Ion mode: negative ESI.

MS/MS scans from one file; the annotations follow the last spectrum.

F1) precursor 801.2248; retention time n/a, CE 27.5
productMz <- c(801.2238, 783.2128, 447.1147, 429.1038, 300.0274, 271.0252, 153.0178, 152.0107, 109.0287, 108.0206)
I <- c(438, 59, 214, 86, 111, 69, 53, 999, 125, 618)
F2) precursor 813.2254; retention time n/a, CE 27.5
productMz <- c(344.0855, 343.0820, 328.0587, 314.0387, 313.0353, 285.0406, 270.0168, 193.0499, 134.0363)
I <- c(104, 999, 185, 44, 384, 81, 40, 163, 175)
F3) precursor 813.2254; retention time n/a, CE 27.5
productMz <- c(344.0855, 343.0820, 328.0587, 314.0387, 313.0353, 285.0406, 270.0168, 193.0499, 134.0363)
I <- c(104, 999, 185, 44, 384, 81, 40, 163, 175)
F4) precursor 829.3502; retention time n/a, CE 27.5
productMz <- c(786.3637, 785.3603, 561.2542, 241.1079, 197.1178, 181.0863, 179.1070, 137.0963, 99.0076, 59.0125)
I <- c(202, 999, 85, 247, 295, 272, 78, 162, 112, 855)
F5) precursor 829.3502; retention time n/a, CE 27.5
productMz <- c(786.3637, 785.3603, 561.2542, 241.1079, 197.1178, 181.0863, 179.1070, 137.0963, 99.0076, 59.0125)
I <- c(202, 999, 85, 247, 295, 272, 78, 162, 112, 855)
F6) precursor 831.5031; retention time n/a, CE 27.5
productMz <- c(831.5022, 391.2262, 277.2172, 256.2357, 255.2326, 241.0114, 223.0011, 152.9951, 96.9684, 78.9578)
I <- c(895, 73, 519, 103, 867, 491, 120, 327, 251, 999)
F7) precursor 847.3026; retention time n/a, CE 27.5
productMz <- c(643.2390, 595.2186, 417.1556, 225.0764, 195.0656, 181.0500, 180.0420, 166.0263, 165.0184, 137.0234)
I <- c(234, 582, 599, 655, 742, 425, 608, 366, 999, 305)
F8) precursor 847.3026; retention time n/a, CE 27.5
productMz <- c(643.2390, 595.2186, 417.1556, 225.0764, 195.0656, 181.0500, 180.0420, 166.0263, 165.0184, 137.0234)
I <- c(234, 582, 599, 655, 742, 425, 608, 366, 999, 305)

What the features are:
F1 (801.2248): Likely formula C38H42O19 ([M-H]-, ion C38H41O19-).
Fragment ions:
109.0287 C6H5O2-
152.0107 C7H4O4-•
300.0274 C15H8O7-•
429.1038 C18H21O12-
447.1147 C18H23O13-
783.2128 C38H39O18- (loss of H2O)
801.2238 C38H41O19- precursor
F2 (813.2254): Likely formula C39H42O19 ([M-H]-, ion C39H41O19-). Estimated probability 0.90.
Fragment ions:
134.0363 C8H6O2-•
193.0499 C10H9O4-
285.0406 C15H9O6-
313.0353 C16H9O7-
328.0587 C17H12O7-•
343.0820 C18H15O7-
F3 (813.2254): Likely formula C39H42O19 ([M-H]-, ion C39H41O19-).
Fragment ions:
134.0363 C8H6O2-•
193.0499 C10H9O4-
285.0406 C15H9O6-
313.0353 C16H9O7-
328.0587 C17H12O7-•
343.0820 C18H15O7-
F4 (829.3502): Likely formula C39H58O19 ([M-H]-, ion C39H57O19-).
Fragment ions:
137.0963 C9H13O-
179.1070 C11H15O2-
181.0863 C10H13O3-
197.1178 C11H17O3-
241.1079 C12H17O5-
561.2542 C26H41O13-
785.3603 C38H57O17- (loss of CO2)
F5 (829.3502): Likely formula C39H58O19 ([M-H]-, ion C39H57O19-).
Fragment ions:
137.0963 C9H13O-
179.1070 C11H15O2-
181.0863 C10H13O3-
197.1178 C11H17O3-
241.1079 C12H17O5-
561.2542 C26H41O13-
785.3603 C38H57O17- (loss of CO2)
F6 (831.5031): phosphatidylinositol; PI 16:0_18:3; C43H77O13P; [M-H]-. Chain lengths come from the fragments; sn-positions and double-bond positions are open.
Fragment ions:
152.9951 C3H6O5P-
223.0011 C6H8O7P-
241.0114 C6H10O8P-
255.2326 C16H31O2-
277.2172 C18H29O2-
391.2262 C19H36O6P-
831.5022 C43H76O13P- precursor
F7 (847.3026): Likely formula C41H52O19 ([M-H]-, ion C41H51O19-). Likely class: Lignan glycosides. Estimated probability 0.96.
Fragment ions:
137.0234 C7H5O3-
165.0184 C8H5O4-
166.0263 C8H6O4-•
180.0420 C9H8O4-•
181.0500 C9H9O4-
195.0656 C10H11O4-
225.0764 C11H13O5-
417.1556 C22H25O8-
595.2186 C32H35O11-
643.2390 C33H39O13-
F8 (847.3026): Likely formula C41H52O19 ([M-H]-, ion C41H51O19-). Likely class: Lignan glycosides.
Fragment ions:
137.0234 C7H5O3-
165.0184 C8H5O4-
166.0263 C8H6O4-•
180.0420 C9H8O4-•
181.0500 C9H9O4-
195.0656 C10H11O4-
225.0764 C11H13O5-
417.1556 C22H25O8-
595.2186 C32H35O11-
643.2390 C33H39O13-
